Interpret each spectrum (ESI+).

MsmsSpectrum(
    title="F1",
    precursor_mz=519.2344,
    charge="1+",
    msms={269.078: (23, "C14H14NaO4+"), 343.223: 2, 355.115: (90, "C18H20NaO6+"), 370.139: (23, "C19H23NaO6+•"), 519.234: (100, "precursor")}
)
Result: Composition C29H36NaO7+; not identified further. This ion alone may not settle the call. Observed at 5.8 min.

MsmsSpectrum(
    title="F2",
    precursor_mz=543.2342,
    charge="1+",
    msms={188.080: (19, "C10H13NaO2+•"), 200.952: 3, 248.926: 2, 335.127: 2, 339.157: 3, 363.118: 16, 377.136: (31, "C21H22NaO5+"), 378.144: (100, "C21H23NaO5+•"), 379.151: (19, "C21H24NaO5+"), 526.625: 2, 543.233: (53, "precursor")}
)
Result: Composition C31H36NaO7+; not identified further. This ion alone may not settle the call. Observed at 5.5 min.

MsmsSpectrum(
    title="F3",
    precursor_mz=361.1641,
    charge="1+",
    msms={109.065: (34, "C7H9O+"), 113.060: (32, "C6H9O2+"), 179.070: (21, "C10H11O3+"), 181.086: (16, "C10H13O3+"), 191.106: (14, "C12H15O2+"), 219.102: (45, "C13H15O3+"), 221.117: (16, "C13H17O3+"), 231.101: (16, "C14H15O3+"), 233.081: (46, "C13H13O4+"), 235.096: (100, "C13H15O4+"), 247.096: (75, "C14H15O4+"), 249.112: (13, "C14H17O4+"), 315.158: (15, "C19H23O4+ loss of CH2O2"), 361.165: (56, "precursor")}
)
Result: Composition C20H25O6+; not identified further. Observed at 4.4 min.

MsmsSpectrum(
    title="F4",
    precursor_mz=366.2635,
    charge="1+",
    msms={85.101: (10, "C6H13+"), 88.076: 9, 89.060: 54, 121.065: (19, "C8H9O+"), 133.086: 23, 137.059: (7, "C8H9O2+"), 149.060: (7, "C9H9O2+"), 163.075: (100, "C10H11O2+"), 195.123: 26, 205.122: (66, "C13H17O2+"), 218.063: 8, 247.169: (85, "C16H23O2+"), 289.216: (87, "C19H29O2+ loss of C2H7NO2"), 349.295: 28}
)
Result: Ion C21H36NO4+, likely [M+NH4]+ of C21H32O4; structure open. Observed at 5.5 min.

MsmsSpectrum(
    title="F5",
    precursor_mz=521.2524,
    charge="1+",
    msms={193.086: (27, "C11H13O3+"), 233.117: (21, "C14H17O3+"), 259.096: (18, "C15H15O4+"), 273.076: (24, "C15H13O5+"), 309.148: (14, "C20H21O3+"), 313.107: (11, "C18H17O5+"), 315.122: (100, "C18H19O5+"), 329.175: (18, "C20H25O4+"), 355.154: (30, "C21H23O5+"), 357.170: (33, "C21H25O5+"), 359.233: 15, 475.248: (12, "C30H35O5+ loss of CH2O2"), 503.242: (23, "C31H35O6+ loss of H2O"), 521.254: (17, "precursor")}
)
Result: Composition C31H37O7+; not identified further. Observed at 4.9 min.

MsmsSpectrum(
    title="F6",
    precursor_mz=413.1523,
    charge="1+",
    msms={120.081: 4, 187.099: 4, 192.047: (5, "C10H10NOS+"), 205.056: 4, 220.079: (100, "C12H14NOS+"), 266.084: (9, "C13H16NO3S+"), 339.152: (4, "C20H23N2OS+ loss of C2H2O3"), 367.148: (12, "C21H23N2O2S+ loss of CH2O2"), 413.153: (29, "precursor")}
)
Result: Ion C22H25N2O4S+, likely [M+H]+ of C22H24N2O4S; structure open. Class: Carboxylic acids and derivatives. Observed at 4.4 min.

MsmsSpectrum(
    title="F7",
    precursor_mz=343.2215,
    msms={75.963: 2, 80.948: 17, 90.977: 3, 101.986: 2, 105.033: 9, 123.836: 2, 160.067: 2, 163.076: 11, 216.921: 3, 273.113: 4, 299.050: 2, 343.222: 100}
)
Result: No confident match or formula. Observed at 5.8 min.

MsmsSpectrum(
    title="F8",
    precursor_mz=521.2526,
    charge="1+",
    msms={193.086: (36, "C11H13O3+"), 219.102: (71, "C13H15O3+"), 271.133: (23, "C17H19O3+"), 273.148: (21, "C17H21O3+"), 285.148: (52, "C18H21O3+"), 299.127: (20, "C18H19O4+"), 299.164: (19, "C19H23O3+"), 301.143: (61, "C18H21O4+"), 309.148: (34, "C20H21O3+"), 315.123: (100, "C18H19O5+"), 315.158: (19, "C19H23O4+"), 355.154: (67, "C21H23O5+"), 357.170: (35, "C21H25O5+"), 408.193: (52, "C25H28O5+•")}
)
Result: Composition C31H37O7+; not identified further. Observed at 5.5 min.

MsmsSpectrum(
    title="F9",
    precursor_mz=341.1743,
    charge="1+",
    msms={86.096: 3, 116.070: 10, 229.086: 2, 270.125: 2, 271.132: 2, 283.132: (6, "C18H19O3+ loss of C3H6O"), 298.156: (11, "C19H22O3+•"), 299.129: 1, 299.163: 2, 311.127: (3, "C19H19O4+ loss of C2H6"), 313.179: (20, "C20H25O3+ loss of CO"), 323.164: (69, "C21H23O3+ loss of H2O"), 326.150: 4, 341.175: (100, "precursor")}
)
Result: Composition C21H25O4+; not identified further. Observed at 3.8 min.

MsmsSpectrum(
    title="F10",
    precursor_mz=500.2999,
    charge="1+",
    msms={90.977: 16, 158.964: 7, 217.123: (62, "C14H17O2+"), 235.133: (9, "C14H19O3+"), 259.169: (100, "C17H23O2+"), 272.943: 7, 287.164: (84, "C18H23O3+"), 296.255: 7, 305.173: 29}
)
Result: Composition C29H42NO6+; not identified further. Observed at 5.9 min.

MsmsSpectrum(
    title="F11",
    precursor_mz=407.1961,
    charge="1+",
    msms={241.097: (3, "C14H13N2O2+"), 268.120: (7, "C16H16N2O2+•"), 269.127: (5, "C16H17N2O2+"), 319.145: 3, 321.119: 4, 322.095: (5, "C18H14N2O4+•"), 347.138: (14, "C21H19N2O3+ loss of C3H8O"), 349.118: (8, "C20H17N2O4+ loss of C4H10"), 350.126: (11, "C20H18N2O4+•"), 364.142: (3, "C21H20N2O4+•"), 365.149: (17, "C21H21N2O4+ loss of C3H6"), 377.151: 2, 389.186: (4, "C24H25N2O3+ loss of H2O"), 407.196: (100, "precursor")}
)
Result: Composition C24H27N2O4+; not identified further. Observed at 3.4 min.

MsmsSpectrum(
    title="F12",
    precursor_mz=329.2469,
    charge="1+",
    msms={91.054: (9, "C7H7+"), 95.086: (11, "C7H11+"), 107.085: (10, "C8H11+"), 109.101: (11, "C8H13+"), 119.085: (11, "C9H11+"), 121.101: (12, "C9H13+"), 131.086: (10, "C10H11+"), 133.101: (23, "C10H13+"), 135.117: (9, "C10H15+"), 145.101: (10, "C11H13+"), 147.117: (9, "C11H15+"), 163.148: (9, "C12H19+"), 187.149: (10, "C14H19+"), 329.246: (100, "precursor")}
)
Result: Composition C22H33O2+; not identified further. Class: Fatty Acyls. Observed at 6.3 min.

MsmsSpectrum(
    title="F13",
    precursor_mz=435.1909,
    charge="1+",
    msms={113.034: (2, "C4H5N2O2+"), 256.120: 2, 272.115: (11, "C15H16N2O3+•"), 282.135: (2, "C17H18N2O2+•"), 305.092: (1, "C18H13N2O3+"), 323.103: (4, "C18H15N2O4+"), 347.139: (3, "C21H19N2O3+ loss of C4H8O2"), 359.150: 1, 365.150: (8, "C21H21N2O4+ loss of C4H6O"), 367.070: 4, 391.201: (2, "C24H27N2O3+ loss of CO2"), 393.144: (3, "C22H21N2O5+ loss of C3H6"), 407.197: (17, "C24H27N2O4+ loss of CO"), 435.191: (100, "precursor")}
)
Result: Composition C25H27N2O5+; not identified further. Observed at 3.5 min.

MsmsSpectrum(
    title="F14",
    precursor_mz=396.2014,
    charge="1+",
    msms={201.127: (37, "C14H17O+"), 229.122: (19, "C15H17O2+"), 245.119: 18, 269.153: (17, "C18H21O2+"), 271.169: (20, "C18H23O2+"), 273.112: 16, 287.164: (31, "C18H23O3+"), 289.180: (17, "C18H25O3+"), 299.164: (18, "C19H23O3+ loss of CH7NO4"), 315.159: (64, "C19H23O4+ loss of CH7NO3"), 317.175: (39, "C19H25O4+ loss of CH5NO3"), 333.170: (35, "C19H25O5+ loss of CH5NO2"), 343.154: (43, "C20H23O5+ loss of 2 H2O + NH3"), 361.164: (100, "C20H25O6+ loss of H2O + NH3")}
)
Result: Ion C20H30NO7+, likely [M+NH4]+ of C20H26O7; structure open. Observed at 3.1 min.
Structure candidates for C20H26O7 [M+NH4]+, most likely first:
Viburspiran, CCCCCC1C2C(=O)OC(=O)C23CCC12C(=O)OC(=O)C2CC(C)C3O, p=5%
CC1COC23C4=CC(C(C)O)C2(C1)OC(=O)C3C1(O)OC(C)(CC1C)C4=O, p=4%
Homoabyssomicin A, CC1CC23OC(=O)C4C5(O)OC(C)(CC5C)C(=O)C5CC2C(O)C1(C)OC543, p=4%
other, p=87%

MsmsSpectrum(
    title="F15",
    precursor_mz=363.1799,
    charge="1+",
    msms={90.977: 15, 158.964: 9, 165.091: (100, "C10H13O2+"), 229.123: (5, "C15H17O2+"), 241.122: (4, "C16H17O2+"), 257.117: (7, "C16H17O3+"), 271.169: (5, "C18H23O2+ loss of C2H4O4"), 285.113: (4, "C17H17O4+ loss of C3H10O2"), 289.179: (4, "C18H25O3+ loss of C2H2O3"), 299.164: (12, "C19H23O3+ loss of CH2O2 + H2O"), 317.175: (9, "C19H25O4+ loss of CH2O2"), 327.158: (9, "C20H23O4+ loss of 2 H2O"), 345.170: (21, "C20H25O5+ loss of H2O"), 363.179: (6, "precursor")}
)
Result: Ion C20H27O6+, likely [M+H]+ of C20H26O6; structure open. Observed at 3.5 min.

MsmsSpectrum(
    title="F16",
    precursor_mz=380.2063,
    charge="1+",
    msms={161.096: 3, 163.112: (19, "C11H15O+"), 185.132: 4, 188.083: 3, 189.091: (69, "C12H13O2+"), 203.143: (7, "C14H19O+"), 213.127: (7, "C15H17O+"), 231.138: (72, "C15H19O2+"), 245.190: (5, "C17H25O+"), 273.185: (100, "C18H25O2+"), 289.179: (10, "C18H25O3+ loss of C2H5NO3"), 317.174: (63, "C19H25O4+ loss of CH5NO2"), 345.169: (4, "C20H25O5+ loss of H2O + NH3"), 363.180: (77, "C20H27O6+ loss of NH3")}
)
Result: Ion C20H30NO6+, likely [M+NH4]+ of C20H26O6; structure open. Observed at 3.8 min.

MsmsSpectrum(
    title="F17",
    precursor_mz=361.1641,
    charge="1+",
    msms={139.039: (6, "C7H7O3+"), 203.107: (6, "C13H15O2+"), 205.049: (26, "C11H9O4+"), 223.060: (9, "C11H11O5+"), 227.107: (9, "C15H15O2+"), 245.117: (15, "C15H17O3+"), 255.101: (21, "C16H15O3+"), 257.117: (6, "C16H17O3+"), 273.112: (100, "C16H17O4+ loss of C4H8O2"), 287.127: (6, "C17H19O4+ loss of C3H6O2"), 301.107: (9, "C17H17O5+ loss of C3H8O"), 301.169: 13, 315.158: (9, "C19H23O4+ loss of CH2O2"), 319.117: (43, "C17H19O6+ loss of C3H6")}
)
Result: Composition C20H25O6+; not identified further. Observed at 3.7 min.

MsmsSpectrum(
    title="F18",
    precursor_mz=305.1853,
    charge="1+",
    msms={84.081: (19, "C5H10N+"), 86.097: (100, "C5H12N+"), 220.097: (11, "C12H14NO3+ loss of C5H11N"), 222.113: (7, "C12H16NO3+ loss of C5H9N"), 273.136: 4, 288.159: (92, "C17H22NO3+ loss of NH3"), 305.185: (61, "precursor")}
)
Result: Composition C17H25N2O3+; not identified further. Observed at 2.8 min.

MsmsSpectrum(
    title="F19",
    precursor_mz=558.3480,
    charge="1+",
    msms={89.060: (13, "C4H9O2+"), 97.101: (4, "C7H13+"), 125.096: (5, "C8H13O+"), 133.086: (7, "C6H13O3+"), 177.112: 3, 197.118: 3, 215.128: (100, "C11H19O4+"), 259.154: (15, "C13H23O5+"), 303.180: (11, "C15H27O6+"), 347.206: 6, 479.284: 2, 523.310: (6, "C25H47O11+ loss of H2O + NH3")}
)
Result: Ion C25H52NO12+, likely [M+NH4]+ of C25H48O12; structure open. Observed at 3.2 min.
Structure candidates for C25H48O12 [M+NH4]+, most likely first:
O=C(O)CCCCCCCC(=O)OCCOCCOCCOCCOCCOCCOCCOCCO (in silico), p=13%
O=C(CCCCCCCC(=O)OCCOCCOCCOCCO)OCCOCCOCCOCCO (in silico), p=9%
other, p=78%

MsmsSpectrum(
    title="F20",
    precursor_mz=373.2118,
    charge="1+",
    msms={86.060: (26, "C4H8NO+"), 86.097: 4, 88.076: (6, "C4H10NO+"), 173.096: 2, 177.091: (5, "C11H13O2+"), 201.091: (5, "C13H13O2+"), 219.102: (37, "C13H15O3+"), 262.107: (43, "C14H16NO4+"), 286.144: (7, "C17H20NO3+ loss of C4H9NO"), 288.159: (5, "C17H22NO3+ loss of C4H7NO"), 304.154: (100, "C17H22NO4+ loss of C4H7N"), 373.216: (8, "precursor")}
)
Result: Best formula C21H28N2O4 as [M+H]+; not identified further. Observed at 2.5 min.

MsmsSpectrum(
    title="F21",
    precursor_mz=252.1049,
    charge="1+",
    msms={165.115: 1, 166.032: (2, "C8H8NOS+ loss of C5H10O"), 176.071: (2, "C10H10NO2+ loss of C3H8S"), 177.078: 1, 192.048: (10, "C10H10NOS+ loss of C3H8O"), 196.079: (2, "C10H14NOS+ loss of C3H4O"), 201.115: 1, 209.050: (3, "C10H11NO2S+•"), 210.058: (3, "C10H12NO2S+ loss of C3H6"), 218.118: 1, 219.071: 1, 234.095: (24, "C13H16NOS+ loss of H2O"), 237.082: (3, "C12H15NO2S+•"), 252.105: (100, "precursor")}
)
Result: Ion C13H18NO2S+, likely [M+H]+ of C13H17NO2S; structure open. Observed at 3.5 min.

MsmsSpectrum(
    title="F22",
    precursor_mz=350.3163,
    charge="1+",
    msms={95.060: (78, "C5H7N2+"), 112.087: (65, "C5H10N3+"), 332.305: (4, "C21H38N3+ loss of H2O"), 350.316: (100, "precursor")}
)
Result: Ion C21H40N3O+, likely [M+H]+ of C21H39N3O; structure open. Class: Fatty Acyls. Observed at 5.0 min.

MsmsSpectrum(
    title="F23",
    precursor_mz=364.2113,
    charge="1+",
    msms={95.085: (5, "C7H11+"), 111.080: (11, "C7H11O+"), 123.080: (16, "C8H11O+"), 139.075: (47, "C8H11O2+"), 189.090: (4, "C12H13O2+"), 199.075: (5, "C13H11O2+"), 217.086: (23, "C13H13O3+"), 217.122: 4, 231.138: (40, "C15H19O2+"), 241.122: 74, 259.133: (100, "C16H19O3+"), 277.144: (14, "C16H21O4+ loss of C4H9NO"), 287.127: (6, "C17H19O4+ loss of C3H11NO"), 329.175: (63, "C20H25O4+ loss of H2O + NH3")}
)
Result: Ion C20H30NO5+, likely [M+NH4]+ of C20H26O5; structure open. Observed at 3.6 min.

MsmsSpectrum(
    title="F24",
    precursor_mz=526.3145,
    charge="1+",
    msms={81.070: 5, 85.101: 7, 88.039: 41, 95.085: (8, "C7H11+"), 97.101: (5, "C7H13+"), 98.984: (9, "H4O4P+"), 106.050: (19, "C3H8NO3+"), 155.010: (29, "C3H8O5P+"), 167.980: 8, 341.305: (100, "C21H41O3+"), 354.301: (10, "C21H40NO3+"), 421.271: (15, "C21H42O6P+"), 465.235: 28, 491.234: 5}
)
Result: C24H48NO9P, [M+H]+: LPS 18:0 or an isomer (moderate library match). The spectrum gives chain length, not branching or attachment site. Compound class: lysophosphatidylserine. Observed at 5.5 min.

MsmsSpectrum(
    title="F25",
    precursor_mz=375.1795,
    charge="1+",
    msms={193.085: 4, 203.106: (8, "C13H15O2+"), 205.049: (13, "C11H9O4+"), 227.107: (11, "C15H15O2+"), 237.075: (59, "C12H13O5+"), 245.117: (22, "C15H17O3+"), 255.101: (29, "C16H15O3+"), 273.112: (100, "C16H17O4+"), 283.096: 4, 301.107: (12, "C17H17O5+ loss of C4H10O"), 315.122: (5, "C18H19O5+ loss of C3H8O"), 315.158: (11, "C19H23O4+ loss of C2H4O2"), 319.118: (8, "C17H19O6+ loss of C4H8"), 333.133: (32, "C18H21O6+ loss of C3H6")}
)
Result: Ion C21H27O6+, likely [M+H]+ of C21H26O6; structure open. Observed at 4.6 min.

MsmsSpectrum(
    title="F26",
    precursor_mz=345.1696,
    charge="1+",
    msms={80.948: 3, 81.015: 3, 86.097: 3, 90.976: 4, 102.092: 5, 217.122: (4, "C14H17O2+"), 229.123: (6, "C15H17O2+"), 257.117: (41, "C16H17O3+ loss of C4H8O2"), 271.169: (12, "C18H23O2+ loss of C2H2O3"), 299.164: (100, "C19H23O3+ loss of CH2O2"), 303.122: (16, "C17H19O5+ loss of C3H6"), 345.166: (26, "precursor")}
)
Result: Composition C20H25O5+; not identified further. Observed at 2.9 min.

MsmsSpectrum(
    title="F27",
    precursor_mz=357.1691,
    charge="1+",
    msms={133.065: (29, "C9H9O+"), 171.117: (15, "C13H15+"), 191.070: (19, "C11H11O3+"), 213.091: (22, "C14H13O2+"), 227.107: (52, "C15H15O2+"), 241.158: (24, "C17H21O+"), 255.101: (26, "C16H15O3+"), 255.137: (40, "C17H19O2+"), 269.153: (77, "C18H21O2+ loss of C3H4O3"), 283.096: (16, "C17H15O4+ loss of C4H10O"), 297.148: (100, "C19H21O3+ loss of C2H4O2"), 325.143: (74, "C20H21O4+ loss of CH4O"), 329.174: (37, "C20H25O4+ loss of CO"), 357.170: (67, "precursor")}
)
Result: Composition C21H25O5+; not identified further. Observed at 4.6 min.

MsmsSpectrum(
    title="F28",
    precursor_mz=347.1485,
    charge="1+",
    msms={80.948: 36, 90.977: 12, 189.091: (11, "C12H13O2+"), 205.085: (12, "C12H13O3+"), 205.123: (12, "C13H17O2+"), 217.086: (26, "C13H13O3+"), 219.102: (34, "C13H15O3+"), 241.123: (15, "C16H17O2+"), 259.133: (51, "C16H19O3+ loss of C3H4O3"), 278.893: 12, 287.128: (19, "C17H19O4+ loss of C2H4O2"), 301.180: 11, 305.138: (100, "C17H21O5+ loss of C2H2O"), 347.147: (42, "precursor")}
)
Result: Ion C19H23O6+, likely [M+H]+ of C19H22O6; structure open. Observed at 4.4 min.

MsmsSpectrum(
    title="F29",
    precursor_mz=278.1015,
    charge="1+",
    msms={114.001: 9, 157.065: 3, 165.091: 2, 175.075: (34, "C11H11O2+"), 176.083: 2, 204.079: 3, 232.097: (80, "C13H14NO3+ loss of CH2O2"), 278.102: (100, "precursor")}
)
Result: Best ion formula, uncertain: C14H16NO5+. Observed at 3.3 min.

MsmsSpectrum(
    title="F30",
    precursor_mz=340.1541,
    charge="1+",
    msms={91.054: 2, 93.070: (6, "C7H9+"), 103.054: 3, 121.065: (100, "C8H9O+"), 220.097: (57, "C12H14NO3+"), 340.154: (72, "precursor")}
)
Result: Composition C20H22NO4+; not identified further. Observed at 4.3 min.

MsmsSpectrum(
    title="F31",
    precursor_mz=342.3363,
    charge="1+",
    msms={85.101: 2, 90.055: (100, "C3H8NO2+"), 342.337: (32, "precursor")}
)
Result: Composition C21H44NO2+; not identified further. Observed at 6.3 min.
Structure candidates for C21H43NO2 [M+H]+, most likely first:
octadecyl 3-aminopropanoate, CCCCCCCCCCCCCCCCCCOC(=O)CCN, p=14%
other, p=86%

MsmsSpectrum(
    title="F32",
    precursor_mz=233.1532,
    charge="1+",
    msms={116.002: 2, 121.065: (10, "C8H9O+"), 149.060: (55, "C9H9O2+ loss of C6H12"), 158.073: 2, 163.111: (7, "C11H15O+ loss of C4H6O"), 173.096: (6, "C12H13O+ loss of C3H8O"), 191.106: (100, "C12H15O2+ loss of C3H6"), 201.102: 10, 231.102: 3, 233.153: (20, "precursor")}
)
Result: Composition C15H21O2+; not identified further. Observed at 4.5 min.

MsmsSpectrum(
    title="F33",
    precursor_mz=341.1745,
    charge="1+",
    msms={229.086: (14, "C14H13O3+"), 231.102: (4, "C14H15O3+"), 245.117: (4, "C15H17O3+ loss of C6H8O"), 263.091: 15, 270.125: (11, "C17H18O3+•"), 271.132: (19, "C17H19O3+ loss of C4H6O"), 283.132: (4, "C18H19O3+ loss of C3H6O"), 299.127: (20, "C18H19O4+ loss of C3H6"), 309.148: (9, "C20H21O3+ loss of CH4O"), 311.127: (4, "C19H19O4+ loss of C2H6"), 313.179: (48, "C20H25O3+ loss of CO"), 323.164: (5, "C21H23O3+ loss of H2O"), 326.151: (9, "C20H22O4+•"), 341.175: (100, "precursor")}
)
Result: Composition C21H25O4+; not identified further. Observed at 5.1 min.

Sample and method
Organism or sample type: Homo sapiens
Mass spectrometer: Q Exactive
Study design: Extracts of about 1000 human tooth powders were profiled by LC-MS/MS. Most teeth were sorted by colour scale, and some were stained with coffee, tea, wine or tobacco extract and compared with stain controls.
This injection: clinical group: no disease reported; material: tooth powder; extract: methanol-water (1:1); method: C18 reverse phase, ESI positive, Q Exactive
Dataset: phase2 1000 teeth
Accession: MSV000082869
